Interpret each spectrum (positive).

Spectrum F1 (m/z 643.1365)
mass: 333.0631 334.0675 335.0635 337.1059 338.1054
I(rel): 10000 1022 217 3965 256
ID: Ion formula C24H28N8NaO8S2+; adduct and structure open. Estimated probability 0.98. It comes off at 263 s.

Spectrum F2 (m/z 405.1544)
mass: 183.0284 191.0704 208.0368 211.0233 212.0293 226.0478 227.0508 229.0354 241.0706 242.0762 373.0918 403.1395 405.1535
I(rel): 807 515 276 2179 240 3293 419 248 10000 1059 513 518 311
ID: Likely formula C21H24O8 ([M+H]+, ion C21H25O8+). Estimated probability 0.99. It comes off at 341 s.
Chance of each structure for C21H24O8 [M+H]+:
Citromitin, COc1ccc(C2CC(=O)c3c(OC)c(OC)c(OC)c(OC)c3O2)cc1OC (0.41)
COc1c(C)cc(C2CC(=O)c3c(OC)c(OC)c(OC)c(OC)c3O2)cc1O (0.05)
COc1ccc(C=CC(=O)c2c(O)c(OC)c(OC)c(OC)c2OC)cc1OC (0.05)
something else (0.49)
Fragment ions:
m/z 183.0284 C8H7O5+
m/z 191.0704 C11H11O3+
m/z 211.0233 C9H7O6+
m/z 241.0706 C11H13O6+
m/z 405.1535 precursor

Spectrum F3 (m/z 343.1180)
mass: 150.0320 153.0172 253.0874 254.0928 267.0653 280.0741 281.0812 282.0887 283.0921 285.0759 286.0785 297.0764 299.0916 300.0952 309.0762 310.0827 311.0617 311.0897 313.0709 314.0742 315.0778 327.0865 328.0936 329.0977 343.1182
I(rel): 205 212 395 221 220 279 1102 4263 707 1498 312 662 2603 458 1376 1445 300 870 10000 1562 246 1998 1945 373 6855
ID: Scutellarein tetramethyl ether, C19H18O6, [M+H]+, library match (level 2). SMILES O(C)c1c(OC)cc2oc(-c3ccc(OC)cc3)cc(=O)c2c1OC. Belongs to Phenylpropanoids and polyketides / Flavonoids. It comes off at 346 s.
Fragment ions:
m/z 153.0172 C7H5O4+
m/z 253.0874 C16H13O3+
m/z 267.0653 C16H11O4+
m/z 281.0812 C17H13O4+
m/z 285.0759 C16H13O5+
m/z 297.0764 C17H13O5+
m/z 299.0916 C17H15O5+
m/z 309.0762 C18H13O5+
m/z 311.0897 C18H15O5+
m/z 313.0709 C17H13O6+
m/z 327.0865 C18H15O6+
m/z 343.1182 precursor

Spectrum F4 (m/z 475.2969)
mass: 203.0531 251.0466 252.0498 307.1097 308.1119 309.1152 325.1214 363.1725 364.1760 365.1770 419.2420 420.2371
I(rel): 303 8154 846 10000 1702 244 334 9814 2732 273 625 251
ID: Likely formula C28H43O4P ([M+H]+, ion C28H44O4P+). Class: Organic phosphoric acids and derivatives. Estimated probability 0.90. It comes off at 499 s.
Chance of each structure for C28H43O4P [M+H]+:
bis(2,4-ditert-butylphenyl) hydrogen phosphate, CC(C)(C)c1ccc(OP(=O)(O)Oc2ccc(C(C)(C)C)cc2C(C)(C)C)c(C(C)(C)C)c1 (0.30)
bis(2,6-ditert-butylphenyl) hydrogen phosphate, CC(C)(C)c1cccc(C(C)(C)C)c1OP(=O)(O)Oc1c(C(C)(C)C)cccc1C(C)(C)C (0.07)
CC(C)(C)CC(C)(C)c1ccc(OP(=O)(O)Oc2ccc(C(C)(C)CC(C)(C)C)cc2)cc1 (0.04)
bis(3,5-ditert-butylphenyl) hydrogen phosphate, CC(C)(C)c1cc(OP(=O)(O)Oc2cc(C(C)(C)C)cc(C(C)(C)C)c2)cc(C(C)(C)C)c1 (0.03)
something else (0.56)
Fragment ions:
m/z 251.0466 C12H12O4P+
m/z 307.1097 C16H20O4P+
m/z 363.1725 C20H28O4P+

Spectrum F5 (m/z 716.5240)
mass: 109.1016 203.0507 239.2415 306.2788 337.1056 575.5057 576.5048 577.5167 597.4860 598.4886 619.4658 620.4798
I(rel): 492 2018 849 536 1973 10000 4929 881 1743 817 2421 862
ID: Fragments are those of a phosphatidylethanolamine. Mass fits PE 34:2, C39H74NO8P, as [M+H]+. It comes off at 568 s.
Fragment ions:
m/z 109.1016 C8H13+
m/z 306.2788 C20H36NO+
m/z 575.5057 C37H67O4+
m/z 577.5167 C37H69O4+
m/z 597.4860 C32H70O7P+
m/z 619.4658 C34H68O7P+
m/z 620.4798 C37H67NO4P+

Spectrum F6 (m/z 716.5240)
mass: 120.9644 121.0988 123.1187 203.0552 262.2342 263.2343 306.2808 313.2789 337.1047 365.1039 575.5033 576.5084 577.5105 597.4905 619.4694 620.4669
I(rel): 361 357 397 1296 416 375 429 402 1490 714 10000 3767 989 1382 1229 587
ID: phosphatidylethanolamine; PE 34:2; C39H74NO8P; [M+H]+. It comes off at 576 s.
Fragment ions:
m/z 306.2808 C20H36NO+
m/z 575.5033 C37H67O4+
m/z 619.4694 C34H68O7P+
m/z 620.4669 C33H67NO7P+

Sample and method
Source given for the study: food fermentation metagenome
MS platform: maXis
Preparation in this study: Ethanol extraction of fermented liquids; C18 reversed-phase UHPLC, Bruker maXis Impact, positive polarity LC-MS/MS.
Extract: ethanol
Method: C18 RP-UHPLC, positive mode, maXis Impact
Dataset: GFOP - Food - Plate3 fermentedLQ
Accession: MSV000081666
